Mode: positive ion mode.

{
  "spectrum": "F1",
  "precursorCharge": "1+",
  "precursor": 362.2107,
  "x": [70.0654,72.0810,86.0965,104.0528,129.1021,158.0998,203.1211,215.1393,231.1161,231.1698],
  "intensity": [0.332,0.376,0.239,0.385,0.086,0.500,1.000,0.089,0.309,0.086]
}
Likely formula C16H31N3O4S ([M+H]+, ion C16H32N3O4S+). Confidence 0.98. RT 122 s.
Fragment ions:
  231.1698 = C11H23N2O3+
  231.1161 = C10H19N2O2S+
  215.1393 = C10H19N2O3+
  203.1211 = C9H19N2OS+
  158.0998 = C8H16NS+
  129.1021 = C6H13N2O+
  104.0528 = C4H10NS+
  86.0965 = C5H12N+
  72.0810 = C4H10N+
  70.0654 = C4H8N+

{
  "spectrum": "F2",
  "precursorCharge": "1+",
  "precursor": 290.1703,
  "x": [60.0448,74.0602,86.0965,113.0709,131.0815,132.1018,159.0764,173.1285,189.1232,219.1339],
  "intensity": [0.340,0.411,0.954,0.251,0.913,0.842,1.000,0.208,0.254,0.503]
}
Likely formula C12H23N3O5 ([M+H]+, ion C12H24N3O5+). Likely class: Carboxylic acids and derivatives. Confidence 0.97. RT 50 s.
Ranked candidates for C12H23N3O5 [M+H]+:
  Thr-Gly-Leu, CC(C)CC(NC(=O)CNC(=O)C(N)C(C)O)C(=O)O, p=0.29
  Thr-Gly-Ile, CCC(C)C(NC(=O)CNC(=O)C(N)C(C)O)C(=O)O, p=0.13
  none of these, p=0.58
Fragment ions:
  219.1339 = C9H19N2O4+ (loss of C3H5NO)
  189.1232 = C8H17N2O3+
  173.1285 = C8H17N2O2+
  159.0764 = C6H11N2O3+
  132.1018 = C6H14NO2+
  131.0815 = C5H11N2O2+
  113.0709 = C5H9N2O+
  86.0965 = C5H12N+
  74.0602 = C3H8NO+
  60.0448 = C2H6NO+

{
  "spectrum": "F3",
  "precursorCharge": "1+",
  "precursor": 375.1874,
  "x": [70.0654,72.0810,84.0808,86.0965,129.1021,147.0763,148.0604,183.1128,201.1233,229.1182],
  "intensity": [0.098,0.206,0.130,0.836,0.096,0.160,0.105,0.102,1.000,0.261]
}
Likely formula C15H26N4O7 ([M+H]+, ion C15H27N4O7+). Likely class: Polypeptides. Confidence 0.93. RT 34 s.
Fragment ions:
  229.1182 = C10H17N2O4+
  201.1233 = C9H17N2O3+
  183.1128 = C9H15N2O2+
  148.0604 = C5H10NO4+
  147.0763 = C5H11N2O3+
  129.1021 = C6H13N2O+
  86.0965 = C5H12N+
  84.0808 = C5H10N+
  72.0810 = C4H10N+
  70.0654 = C4H8N+

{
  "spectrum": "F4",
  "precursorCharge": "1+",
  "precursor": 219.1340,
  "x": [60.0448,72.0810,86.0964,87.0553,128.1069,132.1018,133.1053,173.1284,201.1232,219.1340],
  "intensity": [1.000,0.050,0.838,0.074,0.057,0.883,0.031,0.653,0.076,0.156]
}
Neutral formula C9H18N2O4 ([M+H]+); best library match Serylleucine, SMILES NC(CO)C(=O)NC(CC(C)C)C(=O)O. Ambiguous: Ser-Ile (CCC(C)C(NC(=O)C(N)CO)C(=O)O) fits too. RT 28 s.
Fragment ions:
  219.1340 = precursor
  201.1232 = C9H17N2O3+ (loss of H2O)
  173.1284 = C8H17N2O2+ (loss of CH2O2)
  132.1018 = C6H14NO2+ (loss of C3H5NO2)
  128.1069 = C7H14NO+ (loss of C2H5NO3)
  87.0553 = C3H7N2O+
  86.0964 = C5H12N+
  72.0810 = C4H10N+
  60.0448 = C2H6NO+

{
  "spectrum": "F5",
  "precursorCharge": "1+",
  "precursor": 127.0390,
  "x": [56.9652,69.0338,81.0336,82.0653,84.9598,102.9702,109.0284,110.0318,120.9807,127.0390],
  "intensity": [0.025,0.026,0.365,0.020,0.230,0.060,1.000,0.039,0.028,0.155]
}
Ion formula C6H7O3+; adduct and structure open. Confidence 1.00. RT 73 s.
Fragment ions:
  127.0390 = precursor
  109.0284 = C6H5O2+ (loss of H2O)
  81.0336 = C5H5O+ (loss of CH2O2)

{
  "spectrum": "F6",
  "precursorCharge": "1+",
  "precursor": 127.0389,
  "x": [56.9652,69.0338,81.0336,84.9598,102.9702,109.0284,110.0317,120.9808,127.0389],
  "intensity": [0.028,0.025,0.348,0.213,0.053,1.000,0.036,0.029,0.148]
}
Ion formula C6H7O3+; adduct and structure open. Confidence 1.00. RT 63 s.
Fragment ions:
  127.0389 = precursor
  109.0284 = C6H5O2+ (loss of H2O)
  81.0336 = C5H5O+ (loss of CH2O2)

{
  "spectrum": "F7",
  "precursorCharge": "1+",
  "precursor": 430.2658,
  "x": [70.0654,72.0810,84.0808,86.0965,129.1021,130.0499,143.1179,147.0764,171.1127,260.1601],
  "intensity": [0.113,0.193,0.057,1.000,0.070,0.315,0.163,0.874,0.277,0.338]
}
Likely formula C19H35N5O6 ([M+H]+, ion C19H36N5O6+). Confidence 0.99. RT 54 s.
Fragment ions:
  260.1601 = C11H22N3O4+
  171.1127 = C8H15N2O2+
  147.0764 = C5H11N2O3+
  143.1179 = C7H15N2O+
  130.0499 = C5H8NO3+
  129.1021 = C6H13N2O+
  86.0965 = C5H12N+
  84.0808 = C5H10N+
  72.0810 = C4H10N+
  70.0654 = C4H8N+

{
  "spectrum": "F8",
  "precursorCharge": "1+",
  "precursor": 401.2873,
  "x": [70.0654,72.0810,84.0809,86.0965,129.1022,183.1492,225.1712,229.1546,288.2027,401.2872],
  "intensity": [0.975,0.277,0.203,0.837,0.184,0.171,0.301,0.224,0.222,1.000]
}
Likely formula C18H36N6O4 ([M+H]+, ion C18H37N6O4+). Likely class: Polypeptides. Confidence 0.97. RT 80 s.
Ranked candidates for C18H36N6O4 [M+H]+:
  Arg-Ile-Ile, CCC(C)C(NC(=O)C(NC(=O)C(N)CCCN=C(N)N)C(C)CC)C(=O)O, p=0.08
  Arg-Ile-Leu, CCC(C)C(NC(=O)C(N)CCCN=C(N)N)C(=O)NC(CC(C)C)C(=O)O, p=0.04
  Arg-Leu-Ile, CCC(C)C(NC(=O)C(CC(C)C)NC(=O)C(N)CCCN=C(N)N)C(=O)O, p=0.04
  none of these, p=0.84
Fragment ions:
  401.2872 = precursor
  288.2027 = C12H26N5O3+
  229.1546 = C11H21N2O3+
  225.1712 = C11H21N4O+
  183.1492 = C10H19N2O+
  129.1022 = C6H13N2O+
  86.0965 = C5H12N+
  84.0809 = C5H10N+
  72.0810 = C4H10N+
  70.0654 = C4H8N+

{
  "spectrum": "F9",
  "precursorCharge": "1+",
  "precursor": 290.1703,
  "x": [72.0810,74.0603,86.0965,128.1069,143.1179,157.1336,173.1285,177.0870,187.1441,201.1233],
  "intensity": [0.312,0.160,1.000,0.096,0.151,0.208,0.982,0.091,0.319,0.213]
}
Likely formula C12H23N3O5 ([M+H]+, ion C12H24N3O5+). Confidence 0.96. RT 24 s.
Ranked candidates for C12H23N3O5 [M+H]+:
  Gly-Thr-Ile, CCC(C)C(NC(=O)C(NC(=O)CN)C(C)O)C(=O)O, p=0.08
  Ser-Ala-Ile, CCC(C)C(NC(=O)C(C)NC(=O)C(N)CO)C(=O)O, p=0.04
  Gly-Ile-Thr, CCC(C)C(NC(=O)CN)C(=O)NC(C(=O)O)C(C)O, p=0.04
  none of these, p=0.84
Fragment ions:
  201.1233 = C9H17N2O3+ (loss of C3H7NO2)
  187.1441 = C9H19N2O2+
  177.0870 = C6H13N2O4+
  173.1285 = C8H17N2O2+
  157.1336 = C8H17N2O+
  143.1179 = C7H15N2O+
  128.1069 = C7H14NO+
  86.0965 = C5H12N+
  74.0603 = C3H8NO+
  72.0810 = C4H10N+

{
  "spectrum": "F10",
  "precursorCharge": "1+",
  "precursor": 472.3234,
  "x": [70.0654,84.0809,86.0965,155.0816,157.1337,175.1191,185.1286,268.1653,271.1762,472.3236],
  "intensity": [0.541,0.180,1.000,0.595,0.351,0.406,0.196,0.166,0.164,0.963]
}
Formula C21H41N7O5 ([M+H]+), rings plus double bonds: 5. No structure assigned. RT 59 s.
Fragment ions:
  472.3236 = precursor
  271.1762 = C12H23N4O3+
  268.1653 = C13H22N3O3+
  185.1286 = C9H17N2O2+
  175.1191 = C6H15N4O2+
  157.1337 = C8H17N2O+
  155.0816 = C7H11N2O2+
  86.0965 = C5H12N+
  84.0809 = C5H10N+
  70.0654 = C4H8N+

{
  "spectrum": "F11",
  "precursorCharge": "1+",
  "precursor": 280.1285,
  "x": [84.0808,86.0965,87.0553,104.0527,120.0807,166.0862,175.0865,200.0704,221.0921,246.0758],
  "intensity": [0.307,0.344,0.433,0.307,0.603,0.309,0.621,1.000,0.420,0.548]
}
Level 3: C13H17N3O4 | [M+H]+ | asparaginyl-phenylalanine or isomer | NC(=O)CC(N)C(=O)NC(Cc1ccccc1)C(=O)O. Class: Carboxylic acids and derivatives. RT 40 s.
Fragment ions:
  221.0921 = C11H13N2O3+ (loss of C2H5NO)
  200.0704 = C12H10NO2+ (loss of CH8N2O2)
  175.0865 = C10H11N2O+
  166.0862 = C9H12NO2+
  120.0807 = C8H10N+
  87.0553 = C3H7N2O+
  86.0965 = C5H12N+
  84.0808 = C5H10N+

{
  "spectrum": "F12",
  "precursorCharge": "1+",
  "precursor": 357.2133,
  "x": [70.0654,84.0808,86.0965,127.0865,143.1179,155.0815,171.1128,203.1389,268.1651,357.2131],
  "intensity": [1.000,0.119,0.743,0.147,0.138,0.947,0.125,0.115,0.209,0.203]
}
Likely formula C16H28N4O5 ([M+H]+, ion C16H29N4O5+). Likely class: Polypeptides. Confidence 0.98. RT 48 s.
Ranked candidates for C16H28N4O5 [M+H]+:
  CCC(C)C(NC(=O)CNC(=O)C1CCCN1)C(=O)NC(C)C(=O)O (in silico), p=0.08
  CC(C)CC(NC(=O)CNC(=O)C1CCCN1)C(=O)NC(C)C(=O)O (in silico), p=0.03
  none of these, p=0.89
Fragment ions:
  357.2131 = precursor
  268.1651 = C13H22N3O3+ (loss of C3H7NO2)
  203.1389 = C9H19N2O3+
  171.1128 = C8H15N2O2+
  155.0815 = C7H11N2O2+
  143.1179 = C7H15N2O+
  127.0865 = C6H11N2O+
  86.0965 = C5H12N+
  84.0808 = C5H10N+
  70.0654 = C4H8N+

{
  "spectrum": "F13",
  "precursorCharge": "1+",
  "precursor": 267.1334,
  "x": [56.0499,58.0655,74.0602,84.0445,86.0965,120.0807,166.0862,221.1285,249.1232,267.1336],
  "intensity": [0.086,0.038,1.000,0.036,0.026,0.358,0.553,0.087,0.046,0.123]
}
Neutral formula C13H18N2O4 ([M+H]+); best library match H-Thr-Phe-OH, SMILES CC(O)C(N)C(=O)NC(Cc1ccccc1)C(=O)O. Class: Carboxylic acids and derivatives. RT 55 s.
Fragment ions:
  267.1336 = precursor
  249.1232 = C13H17N2O3+ (loss of H2O)
  221.1285 = C12H17N2O2+ (loss of CH2O2)
  166.0862 = C9H12NO2+
  120.0807 = C8H10N+ phenylalanine immonium
  86.0965 = C5H12N+
  84.0445 = C4H6NO+
  74.0602 = C3H8NO+
  58.0655 = C3H8N+
  56.0499 = C3H6N+

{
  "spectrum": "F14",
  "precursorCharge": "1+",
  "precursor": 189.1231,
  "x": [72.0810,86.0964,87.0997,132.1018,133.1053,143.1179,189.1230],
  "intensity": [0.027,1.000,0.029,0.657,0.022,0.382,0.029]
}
Likely formula C8H16N2O3 ([M+H]+, ion C8H17N2O3+). Likely class: Carboxylic acids and derivatives. Confidence 0.97. RT 38 s.
Ranked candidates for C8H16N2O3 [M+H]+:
  Gly-Ile, CCC(C)C(NC(=O)CN)C(=O)O, p=0.16
  Gly-Leu, CC(C)CC(NC(=O)CN)C(=O)O, p=0.12
  none of these, p=0.72
Fragment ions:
  189.1230 = precursor
  143.1179 = C7H15N2O+ (loss of CH2O2)
  132.1018 = C6H14NO2+ (loss of C2H3NO)
  86.0964 = C5H12N+

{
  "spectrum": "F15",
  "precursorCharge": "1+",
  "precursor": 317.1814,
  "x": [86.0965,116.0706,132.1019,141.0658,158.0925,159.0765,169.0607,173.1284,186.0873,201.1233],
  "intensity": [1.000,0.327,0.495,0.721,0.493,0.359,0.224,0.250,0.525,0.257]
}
Likely formula C13H24N4O5 ([M+H]+, ion C13H25N4O5+). Likely class: Polypeptides. Confidence 0.99. RT 42 s.
Ranked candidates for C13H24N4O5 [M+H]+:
  Asn-Ala-Ile, CCC(C)C(NC(=O)C(C)NC(=O)C(N)CC(N)=O)C(=O)O, p=0.11
  Asn-Ala-Leu, CC(C)CC(NC(=O)C(C)NC(=O)C(N)CC(N)=O)C(=O)O, p=0.11
  none of these, p=0.78
Fragment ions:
  201.1233 = C9H17N2O3+
  186.0873 = C7H12N3O3+
  173.1284 = C8H17N2O2+
  169.0607 = C7H9N2O3+
  159.0765 = C6H11N2O3+
  158.0925 = C6H12N3O2+
  141.0658 = C6H9N2O2+
  132.1019 = C6H14NO2+
  116.0706 = C5H10NO2+
  86.0965 = C5H12N+

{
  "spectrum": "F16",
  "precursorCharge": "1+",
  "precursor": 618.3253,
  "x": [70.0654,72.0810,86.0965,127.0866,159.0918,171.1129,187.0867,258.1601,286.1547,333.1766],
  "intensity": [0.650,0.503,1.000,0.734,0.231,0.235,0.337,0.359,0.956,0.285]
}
Likely formula C29H43N7O8 ([M+H]+, ion C29H44N7O8+). Likely class: Polypeptides. Confidence 0.97. RT 120 s.
Fragment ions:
  333.1766 = C13H25N4O6+
  286.1547 = C16H20N3O2+
  258.1601 = C15H20N3O+
  187.0867 = C11H11N2O+
  171.1129 = C8H15N2O2+
  159.0918 = C10H11N2+
  127.0866 = C6H11N2O+
  86.0965 = C5H12N+
  72.0810 = C4H10N+
  70.0654 = C4H8N+

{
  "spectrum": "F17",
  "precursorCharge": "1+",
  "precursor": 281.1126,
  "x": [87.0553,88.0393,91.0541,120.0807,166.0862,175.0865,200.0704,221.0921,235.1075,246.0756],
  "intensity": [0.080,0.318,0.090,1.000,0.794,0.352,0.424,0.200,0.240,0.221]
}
Putatively Asp-Phe (C13H16N2O5, [M+H]+): NC(CC(=O)O)C(=O)NC(Cc1ccccc1)C(=O)O No standard was run, so an isomer is possible. RT 50 s.
Fragment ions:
  246.0756 = C13H12NO4+ (loss of H2O + NH3)
  235.1075 = C12H15N2O3+ (loss of CH2O2)
  221.0921 = C11H13N2O3+ (loss of C2H4O2)
  200.0704 = C12H10NO2+ (loss of CH7NO3)
  175.0865 = C10H11N2O+
  166.0862 = C9H12NO2+
  120.0807 = C8H10N+ phenylalanine immonium
  91.0541 = C7H7+ benzyl/tropylium
  88.0393 = C3H6NO2+

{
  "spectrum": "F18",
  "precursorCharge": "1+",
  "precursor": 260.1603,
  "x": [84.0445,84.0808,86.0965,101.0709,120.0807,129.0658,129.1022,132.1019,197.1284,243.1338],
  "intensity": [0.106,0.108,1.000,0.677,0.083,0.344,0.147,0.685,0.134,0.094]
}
Ion formula C11H22N3O4+; adduct and structure open. Likely class: Carboxylic acids and derivatives. Confidence 1.00. RT 42 s.
Fragment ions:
  243.1338 = C11H19N2O4+ (loss of NH3)
  197.1284 = C10H17N2O2+ (loss of CH5NO2)
  132.1019 = C6H14NO2+
  129.1022 = C6H13N2O+
  129.0658 = C5H9N2O2+
  120.0807 = C8H10N+
  101.0709 = C4H9N2O+
  86.0965 = C5H12N+
  84.0808 = C5H10N+
  84.0445 = C4H6NO+

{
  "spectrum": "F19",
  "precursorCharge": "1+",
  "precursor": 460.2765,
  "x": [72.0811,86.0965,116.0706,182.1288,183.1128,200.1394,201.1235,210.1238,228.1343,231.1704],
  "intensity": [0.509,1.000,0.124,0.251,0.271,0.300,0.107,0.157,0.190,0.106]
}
Likely formula C20H37N5O7 ([M+H]+, ion C20H38N5O7+). Likely class: Carboxylic acids and derivatives. Confidence 0.98. RT 57 s.
Ranked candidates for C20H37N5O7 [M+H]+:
  CCC(C)C(NC(=O)C(NC(=O)C(N)CCC(N)=O)C(C)C)C(=O)NC(C(=O)O)C(C)O (in silico), p=0.12
  CC(C)CC(NC(=O)C(NC(=O)C(N)CCC(N)=O)C(C)C)C(=O)NC(C(=O)O)C(C)O (in silico), p=0.04
  none of these, p=0.84
Fragment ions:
  231.1704 = C11H23N2O3+
  228.1343 = C10H18N3O3+
  210.1238 = C10H16N3O2+
  201.1235 = C9H17N2O3+
  200.1394 = C9H18N3O2+
  183.1128 = C9H15N2O2+
  182.1288 = C9H16N3O+
  116.0706 = C5H10NO2+
  86.0965 = C5H12N+
  72.0811 = C4H10N+

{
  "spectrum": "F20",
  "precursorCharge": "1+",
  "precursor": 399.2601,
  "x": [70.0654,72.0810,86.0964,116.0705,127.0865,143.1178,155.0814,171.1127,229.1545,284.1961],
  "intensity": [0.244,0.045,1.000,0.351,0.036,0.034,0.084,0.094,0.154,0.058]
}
Likely formula C19H34N4O5 ([M+H]+, ion C19H35N4O5+). Likely class: Polypeptides. Confidence 0.99. RT 122 s.
Ranked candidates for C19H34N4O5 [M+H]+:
  CCC(C)C(NC(=O)CN)C(=O)NC(C(=O)N1CCCC1C(=O)O)C(C)CC (in silico), p=0.07
  CCC(C)C(NC(=O)CN)C(=O)NC(CC(C)C)C(=O)N1CCCC1C(=O)O (in silico), p=0.06
  none of these, p=0.87
Fragment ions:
  284.1961 = C14H26N3O3+
  229.1545 = C11H21N2O3+
  171.1127 = C8H15N2O2+
  155.0814 = C7H11N2O2+
  116.0705 = C5H10NO2+
  86.0964 = C5H12N+
  72.0810 = C4H10N+
  70.0654 = C4H8N+

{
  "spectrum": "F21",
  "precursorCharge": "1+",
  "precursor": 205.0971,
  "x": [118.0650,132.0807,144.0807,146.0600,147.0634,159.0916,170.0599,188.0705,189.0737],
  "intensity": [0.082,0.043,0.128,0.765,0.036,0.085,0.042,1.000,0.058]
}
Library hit: Tryptophan; C11H12N2O2; [M+H]+; NC(Cc1c[nH]c2ccccc12)C(=O)O. Alternative with the same formula: O=C(O)CNCc1c[nH]c2ccccc12. (Organoheterocyclic compounds / Indoles and derivatives). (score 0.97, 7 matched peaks). RT 53 s.
Fragment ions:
  188.0705 = C11H10NO2+ (loss of NH3)
  170.0599 = C11H8NO+ (loss of H2O + NH3)
  159.0916 = C10H11N2+ (loss of CH2O2)
  146.0600 = C9H8NO+ (loss of C2H5NO)
  144.0807 = C10H10N+ (loss of CH3NO2)
  132.0807 = C9H10N+ (loss of C2H3NO2)
  118.0650 = C8H8N+ (loss of C3H5NO2)

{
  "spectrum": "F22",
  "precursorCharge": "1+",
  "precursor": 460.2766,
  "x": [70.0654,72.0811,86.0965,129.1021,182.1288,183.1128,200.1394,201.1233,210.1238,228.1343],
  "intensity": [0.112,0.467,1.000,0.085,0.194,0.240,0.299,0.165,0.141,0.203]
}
Likely formula C20H37N5O7 ([M+H]+, ion C20H38N5O7+). Likely class: Carboxylic acids and derivatives. Confidence 0.98. RT 68 s.
Ranked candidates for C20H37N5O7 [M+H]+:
  CCC(C)C(NC(=O)C(NC(=O)C(N)CCC(N)=O)C(C)C)C(=O)NC(C(=O)O)C(C)O (in silico), p=0.12
  CC(C)CC(NC(=O)C(NC(=O)C(N)CCC(N)=O)C(C)C)C(=O)NC(C(=O)O)C(C)O (in silico), p=0.04
  none of these, p=0.84
Fragment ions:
  228.1343 = C10H18N3O3+
  210.1238 = C10H16N3O2+
  201.1233 = C9H17N2O3+
  200.1394 = C9H18N3O2+
  183.1128 = C9H15N2O2+
  182.1288 = C9H16N3O+
  129.1021 = C6H13N2O+
  86.0965 = C5H12N+
  72.0811 = C4H10N+
  70.0654 = C4H8N+

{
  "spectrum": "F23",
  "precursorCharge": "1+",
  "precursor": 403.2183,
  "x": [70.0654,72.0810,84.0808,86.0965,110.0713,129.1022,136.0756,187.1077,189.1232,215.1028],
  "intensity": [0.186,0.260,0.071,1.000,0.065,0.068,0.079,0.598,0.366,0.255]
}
Likely formula C17H30N4O7 ([M+H]+, ion C17H31N4O7+). Likely class: Polypeptides. Confidence 0.95. RT 88 s.
Fragment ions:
  215.1028 = C9H15N2O4+
  189.1232 = C8H17N2O3+
  187.1077 = C8H15N2O3+
  136.0756 = C8H10NO+
  129.1022 = C6H13N2O+
  110.0713 = C5H8N3+
  86.0965 = C5H12N+
  84.0808 = C5H10N+
  72.0810 = C4H10N+
  70.0654 = C4H8N+

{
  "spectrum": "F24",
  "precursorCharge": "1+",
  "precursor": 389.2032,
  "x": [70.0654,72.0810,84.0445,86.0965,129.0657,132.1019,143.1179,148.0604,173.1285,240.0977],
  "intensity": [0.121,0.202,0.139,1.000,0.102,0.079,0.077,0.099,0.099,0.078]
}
Likely formula C16H28N4O7 ([M+H]+, ion C16H29N4O7+). Confidence 0.95. RT 43 s.
Fragment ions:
  240.0977 = C10H14N3O4+
  173.1285 = C8H17N2O2+
  148.0604 = C5H10NO4+
  143.1179 = C7H15N2O+
  132.1019 = C6H14NO2+
  129.0657 = C5H9N2O2+
  86.0965 = C5H12N+
  84.0445 = C4H6NO+
  72.0810 = C4H10N+
  70.0654 = C4H8N+

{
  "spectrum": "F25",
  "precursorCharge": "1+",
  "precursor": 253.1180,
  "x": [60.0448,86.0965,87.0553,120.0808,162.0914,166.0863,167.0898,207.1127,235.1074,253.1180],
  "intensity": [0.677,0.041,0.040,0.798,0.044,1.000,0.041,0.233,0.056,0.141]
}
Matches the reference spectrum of Ser-phe. Formula C12H16N2O4, ion [M+H]+, structure NC(CO)C(=O)NC(Cc1ccccc1)C(=O)O. Stereochemistry is not determined. RT 42 s.
Fragment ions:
  253.1180 = precursor
  235.1074 = C12H15N2O3+ (loss of H2O)
  207.1127 = C11H15N2O2+ (loss of CH2O2)
  166.0863 = C9H12NO2+ (loss of C3H5NO2)
  162.0914 = C10H12NO+ (loss of C2H5NO3)
  120.0808 = C8H10N+ phenylalanine immonium
  87.0553 = C3H7N2O+
  86.0965 = C5H12N+
  60.0448 = C2H6NO+

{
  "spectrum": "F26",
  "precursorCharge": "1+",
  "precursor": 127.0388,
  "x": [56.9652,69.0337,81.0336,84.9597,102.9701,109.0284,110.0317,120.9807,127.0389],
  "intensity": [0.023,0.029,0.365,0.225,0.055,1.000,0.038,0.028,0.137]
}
Ion formula C6H7O3+; adduct and structure open. Confidence 1.00. RT 49 s.
Fragment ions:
  127.0389 = precursor
  109.0284 = C6H5O2+ (loss of H2O)
  81.0336 = C5H5O+ (loss of CH2O2)

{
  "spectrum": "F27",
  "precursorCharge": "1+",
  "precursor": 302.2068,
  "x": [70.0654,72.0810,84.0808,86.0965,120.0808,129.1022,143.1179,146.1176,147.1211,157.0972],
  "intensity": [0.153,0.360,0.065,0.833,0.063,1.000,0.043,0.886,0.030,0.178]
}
Likely formula C14H27N3O4 ([M+H]+, ion C14H28N3O4+). Confidence 0.97. RT 125 s.
Fragment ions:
  157.0972 = C7H13N2O2+
  146.1176 = C7H16NO2+
  143.1179 = C7H15N2O+
  129.1022 = C6H13N2O+
  120.0808 = C8H10N+
  86.0965 = C5H12N+
  84.0808 = C5H10N+
  72.0810 = C4H10N+
  70.0654 = C4H8N+

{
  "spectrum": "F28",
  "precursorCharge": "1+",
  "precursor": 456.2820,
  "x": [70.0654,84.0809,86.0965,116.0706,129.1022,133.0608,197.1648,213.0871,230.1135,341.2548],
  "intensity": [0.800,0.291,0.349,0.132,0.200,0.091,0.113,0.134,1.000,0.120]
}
Likely formula C21H37N5O6 ([M+H]+, ion C21H38N5O6+). Likely class: Polypeptides. Confidence 0.96. RT 78 s.
Fragment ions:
  341.2548 = C17H33N4O3+
  230.1135 = C9H16N3O4+
  213.0871 = C9H13N2O4+
  197.1648 = C11H21N2O+
  133.0608 = C4H9N2O3+
  129.1022 = C6H13N2O+
  116.0706 = C5H10NO2+
  86.0965 = C5H12N+
  84.0809 = C5H10N+
  70.0654 = C4H8N+

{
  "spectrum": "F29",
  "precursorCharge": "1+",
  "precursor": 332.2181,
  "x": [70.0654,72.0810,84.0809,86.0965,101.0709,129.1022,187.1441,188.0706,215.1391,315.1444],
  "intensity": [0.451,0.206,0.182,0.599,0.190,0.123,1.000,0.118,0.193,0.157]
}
Likely formula C15H29N3O5 ([M+H]+, ion C15H30N3O5+). Confidence 0.97. RT 85 s.
Fragment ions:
  215.1391 = C10H19N2O3+
  187.1441 = C9H19N2O2+
  129.1022 = C6H13N2O+
  101.0709 = C4H9N2O+
  86.0965 = C5H12N+
  84.0809 = C5H10N+
  72.0810 = C4H10N+
  70.0654 = C4H8N+

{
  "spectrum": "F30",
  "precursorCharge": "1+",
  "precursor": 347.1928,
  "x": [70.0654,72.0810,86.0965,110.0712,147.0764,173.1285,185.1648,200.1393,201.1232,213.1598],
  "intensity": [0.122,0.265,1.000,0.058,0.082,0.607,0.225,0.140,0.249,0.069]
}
Likely formula C14H26N4O6 ([M+H]+, ion C14H27N4O6+). Likely class: Polypeptides. Confidence 0.98. RT 29 s.
Fragment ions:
  213.1598 = C11H21N2O2+
  201.1232 = C9H17N2O3+
  200.1393 = C9H18N3O2+
  185.1648 = C10H21N2O+
  173.1285 = C8H17N2O2+
  147.0764 = C5H11N2O3+
  110.0712 = C5H8N3+
  86.0965 = C5H12N+
  72.0810 = C4H10N+
  70.0654 = C4H8N+

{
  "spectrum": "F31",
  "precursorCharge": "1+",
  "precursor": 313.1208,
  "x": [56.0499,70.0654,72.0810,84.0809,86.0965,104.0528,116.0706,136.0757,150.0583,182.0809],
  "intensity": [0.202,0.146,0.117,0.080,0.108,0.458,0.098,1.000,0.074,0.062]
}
Likely formula C14H20N2O4S ([M+H]+, ion C14H21N2O4S+). Confidence 0.90. RT 43 s.
Ranked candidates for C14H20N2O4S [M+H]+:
  Methionyl-tyrosine, CSCCC(N)C(=O)NC(Cc1ccc(O)cc1)C(=O)O, p=0.49
  Tyr-Met, CSCCC(NC(=O)C(N)Cc1ccc(O)cc1)C(=O)O, p=0.04
  none of these, p=0.47
Fragment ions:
  182.0809 = C9H12NO3+
  150.0583 = C5H12NO2S+
  136.0757 = C8H10NO+
  116.0706 = C5H10NO2+
  104.0528 = C4H10NS+
  86.0965 = C5H12N+
  84.0809 = C5H10N+
  72.0810 = C4H10N+
  70.0654 = C4H8N+
  56.0499 = C3H6N+

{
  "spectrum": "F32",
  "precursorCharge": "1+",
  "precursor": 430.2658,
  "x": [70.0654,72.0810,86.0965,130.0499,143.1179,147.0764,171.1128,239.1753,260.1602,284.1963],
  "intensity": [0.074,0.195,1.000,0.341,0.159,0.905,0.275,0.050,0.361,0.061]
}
Likely formula C19H35N5O6 ([M+H]+, ion C19H36N5O6+). Confidence 0.99. RT 64 s.
Fragment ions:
  284.1963 = C14H26N3O3+
  260.1602 = C11H22N3O4+
  239.1753 = C13H23N2O2+
  171.1128 = C8H15N2O2+
  147.0764 = C5H11N2O3+
  143.1179 = C7H15N2O+
  130.0499 = C5H8NO3+
  86.0965 = C5H12N+
  72.0810 = C4H10N+
  70.0654 = C4H8N+

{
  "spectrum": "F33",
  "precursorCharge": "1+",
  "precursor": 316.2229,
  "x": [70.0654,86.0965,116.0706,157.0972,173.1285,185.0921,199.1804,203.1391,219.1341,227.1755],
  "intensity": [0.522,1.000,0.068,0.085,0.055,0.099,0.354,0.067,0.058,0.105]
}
Likely formula C15H29N3O4 ([M+H]+, ion C15H30N3O4+). Confidence 0.97. RT 77 s.
Fragment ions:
  227.1755 = C12H23N2O2+ (loss of C3H7NO2)
  219.1341 = C9H19N2O4+ (loss of C6H11N)
  203.1391 = C9H19N2O3+
  199.1804 = C11H23N2O+
  185.0921 = C8H13N2O3+
  173.1285 = C8H17N2O2+
  157.0972 = C7H13N2O2+
  116.0706 = C5H10NO2+
  86.0965 = C5H12N+
  70.0654 = C4H8N+

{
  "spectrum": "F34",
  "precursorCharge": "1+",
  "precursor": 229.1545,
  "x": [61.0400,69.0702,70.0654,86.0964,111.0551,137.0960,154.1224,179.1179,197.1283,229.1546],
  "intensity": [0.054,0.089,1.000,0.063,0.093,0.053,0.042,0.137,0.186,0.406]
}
Ion formula C11H21N2O3+; adduct and structure open. Likely class: Carboxylic acids and derivatives. Confidence 1.00. RT 137 s.
Fragment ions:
  229.1546 = precursor
  197.1283 = C10H17N2O2+ (loss of CH4O)
  179.1179 = C10H15N2O+ (loss of CH6O2)
  154.1224 = C9H16NO+ (loss of C2H5NO2)
  137.0960 = C9H13O+ (loss of C2H8N2O2)
  111.0551 = C5H7N2O+
  86.0964 = C5H12N+
  70.0654 = C4H8N+
  69.0702 = C5H9+

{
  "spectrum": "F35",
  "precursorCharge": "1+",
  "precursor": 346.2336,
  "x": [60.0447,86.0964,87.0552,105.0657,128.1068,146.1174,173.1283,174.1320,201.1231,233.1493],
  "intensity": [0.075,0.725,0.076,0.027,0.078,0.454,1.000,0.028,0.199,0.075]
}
Likely formula C16H31N3O5 ([M+H]+, ion C16H32N3O5+). Confidence 0.99. RT 135 s.
Fragment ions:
  233.1493 = C10H21N2O4+
  201.1231 = C9H17N2O3+
  173.1283 = C8H17N2O2+
  146.1174 = C7H16NO2+
  128.1068 = C7H14NO+
  87.0552 = C3H7N2O+
  86.0964 = C5H12N+
  60.0447 = C2H6NO+

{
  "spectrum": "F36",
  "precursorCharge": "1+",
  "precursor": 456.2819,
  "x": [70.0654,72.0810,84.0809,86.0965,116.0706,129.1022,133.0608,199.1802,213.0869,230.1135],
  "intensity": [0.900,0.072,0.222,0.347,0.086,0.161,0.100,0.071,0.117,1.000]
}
Likely formula C21H37N5O6 ([M+H]+, ion C21H38N5O6+). Likely class: Polypeptides. Confidence 0.97. RT 66 s.
Fragment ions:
  230.1135 = C9H16N3O4+
  213.0869 = C9H13N2O4+
  199.1802 = C11H23N2O+
  133.0608 = C4H9N2O3+
  129.1022 = C6H13N2O+
  116.0706 = C5H10NO2+
  86.0965 = C5H12N+
  84.0809 = C5H10N+
  72.0810 = C4H10N+
  70.0654 = C4H8N+

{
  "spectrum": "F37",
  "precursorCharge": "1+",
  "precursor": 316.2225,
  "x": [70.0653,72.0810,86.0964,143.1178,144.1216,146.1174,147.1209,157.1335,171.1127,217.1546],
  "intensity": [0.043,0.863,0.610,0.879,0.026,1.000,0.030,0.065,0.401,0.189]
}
Likely formula C15H29N3O4 ([M+H]+, ion C15H30N3O4+). Confidence 0.95. RT 126 s.
Fragment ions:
  217.1546 = C10H21N2O3+ (loss of C5H9NO)
  171.1127 = C8H15N2O2+
  157.1335 = C8H17N2O+
  146.1174 = C7H16NO2+
  143.1178 = C7H15N2O+
  86.0964 = C5H12N+
  72.0810 = C4H10N+
  70.0653 = C4H8N+

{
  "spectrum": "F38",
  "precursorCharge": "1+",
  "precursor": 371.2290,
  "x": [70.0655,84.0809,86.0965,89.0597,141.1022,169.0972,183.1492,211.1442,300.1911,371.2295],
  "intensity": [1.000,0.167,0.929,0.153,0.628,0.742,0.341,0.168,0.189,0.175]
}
Likely formula C17H30N4O5 ([M+H]+, ion C17H31N4O5+). Confidence 0.98. RT 56 s.
Ranked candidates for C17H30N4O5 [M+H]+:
  CCC(C)C(NC(=O)C1CCCN1C(=O)C(C)N)C(=O)NC(C)C(=O)O (in silico), p=0.19
  none of these, p=0.81
Fragment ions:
  371.2295 = precursor
  300.1911 = C14H26N3O4+ (loss of C3H5NO)
  211.1442 = C11H19N2O2+
  183.1492 = C10H19N2O+
  169.0972 = C8H13N2O2+
  141.1022 = C7H13N2O+
  86.0965 = C5H12N+
  84.0809 = C5H10N+
  70.0655 = C4H8N+

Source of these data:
Source given for the study: environmental samples
Acquired on: Q Exactive
Preparation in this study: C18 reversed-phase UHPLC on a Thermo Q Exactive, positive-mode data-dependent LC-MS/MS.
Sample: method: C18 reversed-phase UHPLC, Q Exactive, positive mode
Title: EMP 500 Metabolomics
Repository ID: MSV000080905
